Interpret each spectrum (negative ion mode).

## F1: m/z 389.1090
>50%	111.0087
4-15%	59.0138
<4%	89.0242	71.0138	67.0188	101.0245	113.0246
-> Ion C16H21O11-, likely [M-H]- of C16H22O11; structure open. Collision energy 27.5.

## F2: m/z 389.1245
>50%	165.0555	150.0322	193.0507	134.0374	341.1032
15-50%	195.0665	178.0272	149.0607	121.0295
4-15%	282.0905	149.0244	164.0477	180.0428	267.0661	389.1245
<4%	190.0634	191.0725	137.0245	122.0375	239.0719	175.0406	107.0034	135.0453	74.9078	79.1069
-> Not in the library, but it fragments like 3-methoxy-4-[2-methoxy-4-(1,2,3-trihydroxypropyl)phenoxy]benzoic acid (COc1cc(C(=O)O)ccc1Oc1ccc(C(O)C(O)CO)cc1OC) offset by +26.0157 = +C2H2. (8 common, 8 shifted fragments) So [M-H]- of C20H22O8. Likely change: C2H2 more (two carbons and a double bond). The scaffold is a hypothesis. Collision energy 27.5.

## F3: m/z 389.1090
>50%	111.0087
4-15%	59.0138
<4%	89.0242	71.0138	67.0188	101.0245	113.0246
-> Ion C16H21O11-, likely [M-H]- of C16H22O11; structure open. Collision energy 27.5.

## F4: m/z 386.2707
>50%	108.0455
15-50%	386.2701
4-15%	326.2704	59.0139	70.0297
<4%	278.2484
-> Ion C24H36NO3-, likely [M-H]- of C24H37NO3; structure open. Collision energy 27.5.

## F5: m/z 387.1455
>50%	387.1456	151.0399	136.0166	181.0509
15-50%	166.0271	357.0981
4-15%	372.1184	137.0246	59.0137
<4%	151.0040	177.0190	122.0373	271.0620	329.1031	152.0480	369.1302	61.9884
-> [M-H]- of C21H24O7: Medioresil, COc1cc(C2OCC3C(c4cc(OC)c(O)c(OC)c4)OCC23)ccc1O, or an isomer much like it. Collision energy 27.5.
Possible structures for C21H24O7 [M-H]- (probability): Medioresil, COc1cc(C2OCC3C(c4cc(OC)c(O)c(OC)c4)OCC23)ccc1O: 28%; not listed: 72%

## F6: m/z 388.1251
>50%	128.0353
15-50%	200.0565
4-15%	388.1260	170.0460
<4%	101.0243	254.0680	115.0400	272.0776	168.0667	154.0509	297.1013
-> Ion formula probably C16H22NO10-. Collision energy 27.5.

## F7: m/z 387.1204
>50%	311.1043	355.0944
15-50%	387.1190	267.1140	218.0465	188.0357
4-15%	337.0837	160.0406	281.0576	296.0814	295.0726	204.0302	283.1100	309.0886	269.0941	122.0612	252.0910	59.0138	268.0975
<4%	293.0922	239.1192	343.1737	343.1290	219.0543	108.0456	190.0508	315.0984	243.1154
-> Ion C19H19N2O7-, likely [M-H]- of C19H20N2O7; structure open. Collision energy 27.5.

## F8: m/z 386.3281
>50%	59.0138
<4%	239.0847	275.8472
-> Composition C22H44NO4-; not identified further. Collision energy 27.5.

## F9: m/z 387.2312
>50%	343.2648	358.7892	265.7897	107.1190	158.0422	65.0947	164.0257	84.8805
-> Unknown. Collision energy 27.5.

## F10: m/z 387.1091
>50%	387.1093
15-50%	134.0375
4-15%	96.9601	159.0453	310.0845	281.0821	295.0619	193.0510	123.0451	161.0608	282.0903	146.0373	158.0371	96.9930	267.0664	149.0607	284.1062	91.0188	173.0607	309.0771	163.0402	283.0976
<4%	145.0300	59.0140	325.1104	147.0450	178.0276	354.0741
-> Composition C20H19O8-; not identified further. Collision energy 27.5.

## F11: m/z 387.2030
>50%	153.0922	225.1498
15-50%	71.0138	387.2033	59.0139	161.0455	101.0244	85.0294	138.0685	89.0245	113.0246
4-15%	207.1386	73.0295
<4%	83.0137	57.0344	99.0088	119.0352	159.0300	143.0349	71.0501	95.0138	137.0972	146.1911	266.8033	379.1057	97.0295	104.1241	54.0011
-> Composition C19H31O8-; not identified further. Collision energy 27.5.

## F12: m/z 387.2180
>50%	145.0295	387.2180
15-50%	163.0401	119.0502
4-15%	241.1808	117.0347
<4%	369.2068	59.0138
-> Composition C23H31O5-; not identified further. Collision energy 27.5.

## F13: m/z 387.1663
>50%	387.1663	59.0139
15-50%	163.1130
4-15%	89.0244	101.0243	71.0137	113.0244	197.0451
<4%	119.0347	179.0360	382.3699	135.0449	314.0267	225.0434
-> Ion C18H27O9-, likely [M-H]- of C18H28O9; structure open. Likely class: Fatty Acyls. Collision energy 27.5.
Possible structures for C18H28O9 [M-H]- (probability): 12:4+3O fatty acyl hexoside, O=C(O)CC1CCC(=O)C1CC=CCCOC1OC(CO)C(O)C(O)C1O: 30%; CC=CC(CC1C(=O)CCC1CC(=O)O)OC1OC(CO)C(O)C(O)C1O: 7%; beta-Glucopyranosyl-11-hydroxyjasmonic acid, CC(C=CCC1C(=O)CCC1CC(=O)O)OC1OC(CO)C(O)C(O)C1O: 5%; O=C(O)CC1CCC(=O)C1CC=CCCOC1C(CO)OC(O)C(O)C1O: 4%; CCC=CCC1C(=O)CC(OC2OC(CO)C(O)C(O)C2O)C1CC(=O)O: 4%; not listed: 50%

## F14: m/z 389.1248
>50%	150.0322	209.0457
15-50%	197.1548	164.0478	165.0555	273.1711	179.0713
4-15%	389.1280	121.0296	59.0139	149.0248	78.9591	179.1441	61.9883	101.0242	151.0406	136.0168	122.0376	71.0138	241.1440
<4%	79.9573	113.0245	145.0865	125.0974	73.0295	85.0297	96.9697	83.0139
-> Composition C20H21O8-; not identified further. Collision energy 27.5.

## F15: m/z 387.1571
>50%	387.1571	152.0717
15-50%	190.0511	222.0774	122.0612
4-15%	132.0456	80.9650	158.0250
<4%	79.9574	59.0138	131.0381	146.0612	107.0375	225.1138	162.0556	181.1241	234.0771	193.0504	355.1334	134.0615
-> Ion C20H23N2O6-, likely [M-H]- of C20H24N2O6; structure open. Collision energy 27.5.

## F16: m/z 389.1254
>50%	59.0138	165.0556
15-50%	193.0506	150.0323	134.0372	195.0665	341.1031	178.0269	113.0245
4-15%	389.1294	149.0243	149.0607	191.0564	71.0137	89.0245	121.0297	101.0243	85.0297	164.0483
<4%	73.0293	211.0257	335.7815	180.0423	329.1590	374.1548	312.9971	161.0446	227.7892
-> Composition C20H21O8-; not identified further. Collision energy 27.5.

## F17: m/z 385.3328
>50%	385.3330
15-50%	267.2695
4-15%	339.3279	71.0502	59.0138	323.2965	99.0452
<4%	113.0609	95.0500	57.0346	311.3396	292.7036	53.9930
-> Composition C23H45O4-; not identified further. Likely class: Fatty Acyls. Collision energy 27.5.

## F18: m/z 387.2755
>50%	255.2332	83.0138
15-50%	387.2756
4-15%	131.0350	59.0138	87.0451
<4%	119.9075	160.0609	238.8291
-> Ion C21H39O6-, likely [M-H]- of C21H40O6; structure open. Collision energy 27.5.

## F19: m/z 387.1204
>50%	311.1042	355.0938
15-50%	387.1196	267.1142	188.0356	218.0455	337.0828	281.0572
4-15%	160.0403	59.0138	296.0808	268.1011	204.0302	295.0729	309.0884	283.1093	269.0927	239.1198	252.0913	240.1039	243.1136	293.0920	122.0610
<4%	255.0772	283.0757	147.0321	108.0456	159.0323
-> Ion C19H19N2O7-, likely [M-H]- of C19H20N2O7; structure open. Collision energy 27.5.

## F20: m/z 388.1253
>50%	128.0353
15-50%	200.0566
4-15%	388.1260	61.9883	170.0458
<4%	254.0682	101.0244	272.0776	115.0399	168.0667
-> Ion formula probably C16H22NO10-. Collision energy 27.5.

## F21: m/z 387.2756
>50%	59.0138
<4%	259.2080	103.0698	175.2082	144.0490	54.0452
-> Composition C21H39O6-; not identified further. Collision energy 27.5.

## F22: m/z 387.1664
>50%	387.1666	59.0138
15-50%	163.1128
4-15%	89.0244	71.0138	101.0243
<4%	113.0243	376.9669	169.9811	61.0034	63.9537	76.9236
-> Ion C18H27O9-, likely [M-H]- of C18H28O9; structure open. Likely class: Fatty Acyls. Collision energy 27.5.
Possible structures for C18H28O9 [M-H]- (probability): 12:4+3O fatty acyl hexoside, O=C(O)CC1CCC(=O)C1CC=CCCOC1OC(CO)C(O)C(O)C1O: 30%; CC=CC(CC1C(=O)CCC1CC(=O)O)OC1OC(CO)C(O)C(O)C1O: 7%; beta-Glucopyranosyl-11-hydroxyjasmonic acid, CC(C=CCC1C(=O)CCC1CC(=O)O)OC1OC(CO)C(O)C(O)C1O: 5%; O=C(O)CC1CCC(=O)C1CC=CCCOC1C(CO)OC(O)C(O)C1O: 4%; CCC=CCC1C(=O)CC(OC2OC(CO)C(O)C(O)C2O)C1CC(=O)O: 4%; not listed: 50%

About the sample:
Study organism: Coptis chinensis
Instrument: Q Exactive
Study: Reference metabolome of Coptis chinensis, several tissues, redundant spectra removed
